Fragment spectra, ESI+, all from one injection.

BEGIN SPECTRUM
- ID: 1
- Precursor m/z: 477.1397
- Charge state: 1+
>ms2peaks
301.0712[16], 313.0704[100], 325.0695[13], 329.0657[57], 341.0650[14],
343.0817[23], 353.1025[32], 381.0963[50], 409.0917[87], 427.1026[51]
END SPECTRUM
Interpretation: C23H25O11+; most likely C23H24O11 as [M+H]+. No structure assigned. Class: Flavonoids. Eluted at 202 s.
Fragment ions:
m/z 427.1026 C22H19O9+ loss of CH6O2
m/z 409.0917 C22H17O8+ loss of CH8O3
m/z 381.0963 C21H17O7+ loss of C2H8O4
m/z 353.1025 C20H17O6+
m/z 343.0817 C18H15O7+
m/z 341.0650 C18H13O7+
m/z 329.0657 C17H13O7+
m/z 325.0695 C18H13O6+
m/z 313.0704 C17H13O6+
m/z 301.0712 C16H13O6+

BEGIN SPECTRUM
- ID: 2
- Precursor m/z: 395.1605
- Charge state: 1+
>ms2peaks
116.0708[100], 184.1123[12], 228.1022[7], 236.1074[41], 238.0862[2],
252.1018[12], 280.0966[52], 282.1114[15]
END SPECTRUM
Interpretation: C22H23N2O5+; most likely C22H22N2O5 as [M+H]+. No structure assigned. Class: Carboxylic acids and derivatives. Eluted at 225 s.
Fragment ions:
m/z 282.1114 C17H16NO3+
m/z 280.0966 C17H14NO3+
m/z 252.1018 C16H14NO2+
m/z 236.1074 C16H14NO+
m/z 228.1022 C14H14NO2+
m/z 184.1123 C13H14N+
m/z 116.0708 C5H10NO2+

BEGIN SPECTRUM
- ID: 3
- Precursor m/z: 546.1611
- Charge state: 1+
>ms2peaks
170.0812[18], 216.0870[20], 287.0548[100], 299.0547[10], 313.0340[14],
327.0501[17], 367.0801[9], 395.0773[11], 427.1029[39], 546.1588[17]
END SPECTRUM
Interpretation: The ion is best explained as C26H28NO12+. Eluted at 223 s.
Fragment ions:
m/z 546.1588 C26H28NO12+ (precursor)
m/z 427.1029 C22H19O9+
m/z 395.0773 C21H15O8+
m/z 367.0801 C20H15O7+
m/z 327.0501 C17H11O7+
m/z 313.0340 C16H9O7+
m/z 299.0547 C16H11O6+
m/z 287.0548 C15H11O6+
m/z 216.0870 C9H14NO5+
m/z 170.0812 C8H12NO3+

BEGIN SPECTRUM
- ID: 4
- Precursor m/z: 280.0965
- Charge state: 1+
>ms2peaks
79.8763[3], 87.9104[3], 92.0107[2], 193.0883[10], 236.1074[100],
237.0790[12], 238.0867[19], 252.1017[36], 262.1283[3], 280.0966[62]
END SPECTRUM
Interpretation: Tentative composition C17H14NO3+. Eluted at 225 s.
Fragment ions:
m/z 280.0966 C17H14NO3+ (precursor)
m/z 252.1017 C16H14NO2+ loss of CO
m/z 238.0867 C15H12NO2+ loss of C2H2O
m/z 237.0790 C15H11NO2+•
m/z 236.1074 C16H14NO+ loss of CO2
m/z 193.0883 C14H11N+•

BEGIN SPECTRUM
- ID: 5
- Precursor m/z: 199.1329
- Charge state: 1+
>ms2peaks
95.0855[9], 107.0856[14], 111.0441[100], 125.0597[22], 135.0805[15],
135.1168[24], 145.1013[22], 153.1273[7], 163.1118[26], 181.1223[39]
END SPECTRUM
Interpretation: Composition C11H19O3+; not identified further. Eluted at 241 s.
Fragment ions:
m/z 181.1223 C11H17O2+ loss of H2O
m/z 163.1118 C11H15O+ loss of 2 H2O
m/z 153.1273 C10H17O+ loss of CH2O2
m/z 145.1013 C11H13+ loss of 3 H2O
m/z 135.1168 C10H15+ loss of CH2O2 + H2O
m/z 135.0805 C9H11O+ loss of C2H8O2
m/z 125.0597 C7H9O2+ loss of C4H10O
m/z 111.0441 C6H7O2+ loss of C5H12O
m/z 107.0856 C8H11+ loss of C3H8O3
m/z 95.0855 C7H11+

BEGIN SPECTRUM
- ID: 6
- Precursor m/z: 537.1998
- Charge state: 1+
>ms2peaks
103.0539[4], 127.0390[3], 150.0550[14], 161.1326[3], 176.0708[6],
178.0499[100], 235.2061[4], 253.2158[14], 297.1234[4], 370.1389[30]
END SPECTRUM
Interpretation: Unknown. Eluted at 213 s.

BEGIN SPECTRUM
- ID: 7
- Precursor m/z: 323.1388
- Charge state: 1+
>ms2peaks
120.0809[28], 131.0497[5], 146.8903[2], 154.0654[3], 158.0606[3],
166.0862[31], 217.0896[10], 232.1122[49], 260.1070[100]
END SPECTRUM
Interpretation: Tentative composition C19H19N2O3+. Eluted at 230 s.
Fragment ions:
m/z 260.1070 C18H14NO+ loss of CH5NO2
m/z 232.1122 C17H14N+ loss of C2H5NO3
m/z 217.0896 C16H11N+•
m/z 166.0862 C9H12NO2+
m/z 131.0497 C9H7O+
m/z 120.0809 C8H10N+

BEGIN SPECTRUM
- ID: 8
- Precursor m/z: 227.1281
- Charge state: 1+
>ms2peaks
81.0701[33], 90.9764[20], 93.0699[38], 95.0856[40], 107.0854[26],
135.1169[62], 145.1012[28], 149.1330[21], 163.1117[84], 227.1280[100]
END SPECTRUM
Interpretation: Composition C12H19O4+; not identified further. Eluted at 203 s.
Fragment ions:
m/z 227.1280 C12H19O4+ (precursor)
m/z 163.1117 C11H15O+ loss of CH2O2 + H2O
m/z 149.1330 C11H17+ loss of CH2O4
m/z 145.1012 C11H13+ loss of CH6O4
m/z 135.1169 C10H15+ loss of C2H4O4
m/z 107.0854 C8H11+
m/z 95.0856 C7H11+
m/z 93.0699 C7H9+
m/z 81.0701 C6H9+

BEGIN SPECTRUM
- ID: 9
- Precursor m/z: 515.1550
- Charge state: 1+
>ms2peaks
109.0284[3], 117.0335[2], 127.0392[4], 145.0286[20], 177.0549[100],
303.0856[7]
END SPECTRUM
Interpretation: Tentative composition C26H27O11+. Class: Cinnamic acids and derivatives. Eluted at 224 s.
Fragment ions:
m/z 303.0856 C16H15O6+
m/z 177.0549 C10H9O3+
m/z 145.0286 C9H5O2+
m/z 127.0392 C6H7O3+

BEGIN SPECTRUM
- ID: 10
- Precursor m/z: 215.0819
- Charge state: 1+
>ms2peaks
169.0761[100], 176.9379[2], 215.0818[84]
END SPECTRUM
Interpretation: C12H11N2O2+; most likely C12H10N2O2 as [M+H]+. No structure assigned. Eluted at 207 s.
Fragment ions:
m/z 215.0818 C12H11N2O2+ (precursor)
m/z 169.0761 C11H9N2+ loss of CH2O2
Possible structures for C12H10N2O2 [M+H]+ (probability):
4,9-dihydro-3H-pyrido[3,4-b]indole-3-carboxylic acid, O=C(O)C1Cc2c([nH]c3ccccc23)C=N1 0.27
2,3-dihydro-1H-perimidine-2-carboxylic acid, O=C(O)C1Nc2cccc3cccc(c23)N1 0.04
none of these 0.69

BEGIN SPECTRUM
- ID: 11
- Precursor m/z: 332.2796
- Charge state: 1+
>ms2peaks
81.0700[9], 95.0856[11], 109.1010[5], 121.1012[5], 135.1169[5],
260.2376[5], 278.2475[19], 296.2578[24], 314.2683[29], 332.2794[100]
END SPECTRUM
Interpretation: C18H38NO4+; most likely C18H37NO4 as [M+H]+. No structure assigned. Eluted at 205 s.
Fragment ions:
m/z 332.2794 C18H38NO4+ (precursor)
m/z 314.2683 C18H36NO3+ loss of H2O
m/z 296.2578 C18H34NO2+ loss of 2 H2O
m/z 278.2475 C18H32NO+ loss of 3 H2O
m/z 260.2376 C18H30N+ loss of H8O4
m/z 135.1169 C10H15+
m/z 121.1012 C9H13+
m/z 109.1010 C8H13+
m/z 95.0856 C7H11+
m/z 81.0700 C6H9+

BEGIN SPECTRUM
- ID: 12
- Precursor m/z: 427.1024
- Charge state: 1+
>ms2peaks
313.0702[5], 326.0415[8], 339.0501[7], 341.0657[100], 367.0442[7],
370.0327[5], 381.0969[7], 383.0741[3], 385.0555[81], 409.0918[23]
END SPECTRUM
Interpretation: Composition C22H19O9+; not identified further. Eluted at 244 s.
Fragment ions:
m/z 409.0918 C22H17O8+ loss of H2O
m/z 385.0555 C19H13O9+ loss of C3H6
m/z 381.0969 C21H17O7+ loss of CH2O2
m/z 367.0442 C19H11O8+ loss of C3H8O
m/z 341.0657 C18H13O7+ loss of C4H6O2
m/z 339.0501 C18H11O7+ loss of C4H8O2
m/z 313.0702 C17H13O6+

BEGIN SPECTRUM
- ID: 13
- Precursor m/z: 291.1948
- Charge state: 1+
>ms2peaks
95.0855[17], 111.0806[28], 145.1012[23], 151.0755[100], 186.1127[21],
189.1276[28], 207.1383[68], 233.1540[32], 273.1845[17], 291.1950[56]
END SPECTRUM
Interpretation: Composition C18H27O3+; not identified further. Eluted at 242 s.
Fragment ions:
m/z 291.1950 C18H27O3+ (precursor)
m/z 273.1845 C18H25O2+ loss of H2O
m/z 233.1540 C15H21O2+ loss of C3H6O
m/z 207.1383 C13H19O2+ loss of C5H8O
m/z 189.1276 C13H17O+
m/z 151.0755 C9H11O2+
m/z 145.1012 C11H13+
m/z 111.0806 C7H11O+
m/z 95.0855 C7H11+

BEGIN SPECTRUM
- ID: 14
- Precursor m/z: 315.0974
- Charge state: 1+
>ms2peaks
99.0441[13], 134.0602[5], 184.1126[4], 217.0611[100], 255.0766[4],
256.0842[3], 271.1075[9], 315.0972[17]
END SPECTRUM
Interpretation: Formula only (level 4): C16H14N2O5, [M+H]+. Eluted at 218 s.
Fragment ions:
m/z 315.0972 C16H15N2O5+ (precursor)
m/z 271.1075 C15H15N2O3+ loss of CO2
m/z 255.0766 C14H11N2O3+ loss of C2H4O2
m/z 217.0611 C11H9N2O3+ loss of C5H6O2
m/z 134.0602 C8H8NO+
m/z 99.0441 C5H7O2+

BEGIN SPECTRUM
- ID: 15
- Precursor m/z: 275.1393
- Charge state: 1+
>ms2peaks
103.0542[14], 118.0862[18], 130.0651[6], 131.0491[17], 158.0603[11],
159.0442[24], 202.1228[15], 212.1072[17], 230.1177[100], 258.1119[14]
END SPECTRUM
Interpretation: Tentative composition C15H19N2O3+. Another ion of the same compound would help confirm this. Eluted at 204 s.
Fragment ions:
m/z 258.1119 C15H16NO3+ loss of NH3
m/z 230.1177 C14H16NO2+ loss of CH3NO
m/z 212.1072 C14H14NO+ loss of CH5NO2
m/z 202.1228 C13H16NO+ loss of C2H3NO2
m/z 159.0442 C10H7O2+
m/z 158.0603 C10H8NO+
m/z 131.0491 C9H7O+
m/z 130.0651 C9H8N+
m/z 118.0862 C5H12NO2+
m/z 103.0542 C8H7+

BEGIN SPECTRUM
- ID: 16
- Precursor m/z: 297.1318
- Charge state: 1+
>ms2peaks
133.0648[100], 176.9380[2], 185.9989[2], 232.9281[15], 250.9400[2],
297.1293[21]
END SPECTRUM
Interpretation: C15H21O6+; most likely C15H20O6 as [M+H]+. No structure assigned. Eluted at 243 s.
Fragment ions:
m/z 133.0648 C9H9O+

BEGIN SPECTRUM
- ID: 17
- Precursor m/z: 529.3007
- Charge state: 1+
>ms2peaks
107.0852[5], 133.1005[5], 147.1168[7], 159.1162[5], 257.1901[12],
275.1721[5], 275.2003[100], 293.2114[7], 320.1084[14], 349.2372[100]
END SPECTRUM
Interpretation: C27H45O10+; most likely C27H44O10 as [M+H]+. No structure assigned. Class: Fatty Acyls. Eluted at 244 s.
Fragment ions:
m/z 349.2372 C21H33O4+
m/z 293.2114 C18H29O3+
m/z 275.2003 C18H27O2+
m/z 257.1901 C18H25O+
m/z 159.1162 C12H15+
m/z 147.1168 C11H15+
m/z 133.1005 C10H13+
m/z 107.0852 C8H11+
Possible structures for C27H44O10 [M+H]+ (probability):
CCC=CCC1C(=O)C=CC1CCCCCCCC(=O)OCC(O)COC1OC(CO)C(O)C(O)C1O 0.13
none of these 0.87

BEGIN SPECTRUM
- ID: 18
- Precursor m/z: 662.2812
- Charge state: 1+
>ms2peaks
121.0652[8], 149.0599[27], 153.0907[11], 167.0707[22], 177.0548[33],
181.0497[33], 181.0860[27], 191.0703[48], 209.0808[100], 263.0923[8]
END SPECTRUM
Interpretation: C33H44NO13+; most likely C33H40O13 as [M+NH4]+. No structure assigned. Eluted at 205 s.
Fragment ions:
m/z 263.0923 C14H15O5+
m/z 209.0808 C11H13O4+
m/z 191.0703 C11H11O3+
m/z 181.0860 C10H13O3+
m/z 181.0497 C9H9O4+
m/z 177.0548 C10H9O3+
m/z 167.0707 C9H11O3+
m/z 153.0907 C9H13O2+
m/z 149.0599 C9H9O2+
m/z 121.0652 C8H9O+

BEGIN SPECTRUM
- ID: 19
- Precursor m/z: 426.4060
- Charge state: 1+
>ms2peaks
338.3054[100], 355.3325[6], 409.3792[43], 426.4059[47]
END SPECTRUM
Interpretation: C25H52N3O2+; most likely C25H51N3O2 as [M+H]+. No structure assigned. Eluted at 217 s.
Fragment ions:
m/z 426.4059 C25H52N3O2+ (precursor)
m/z 409.3792 C25H49N2O2+ loss of NH3
m/z 355.3325 C21H43N2O2+ loss of C4H9N
m/z 338.3054 C21H40NO2+ loss of C4H12N2
Possible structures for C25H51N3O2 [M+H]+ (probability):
CCCCCCCCCC(=O)CCCCCCCC(=O)NCCCNCCCCN (in silico) 0.09
CCCCCCCCCCC(=O)CCCCCCC(=O)NCCCNCCCCN (in silico) 0.04
none of these 0.87

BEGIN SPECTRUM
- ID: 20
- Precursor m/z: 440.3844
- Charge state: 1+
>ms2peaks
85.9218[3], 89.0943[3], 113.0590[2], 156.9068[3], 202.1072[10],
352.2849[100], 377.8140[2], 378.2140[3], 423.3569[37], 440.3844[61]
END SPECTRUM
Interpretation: C25H50N3O3+; most likely C25H49N3O3 as [M+H]+. No structure assigned. Eluted at 216 s.
Fragment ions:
m/z 440.3844 C25H50N3O3+ (precursor)
m/z 423.3569 C25H47N2O3+ loss of NH3
m/z 352.2849 C21H38NO3+ loss of C4H12N2

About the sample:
Sample origin: Zea mays, Bacillus subtilis
Mass spectrometer: Q-Exactive
Preparation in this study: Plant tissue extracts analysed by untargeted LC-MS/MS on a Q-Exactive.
Sample: material: sprout; time: time point T4
Data set: Corn Time Laps II
Repository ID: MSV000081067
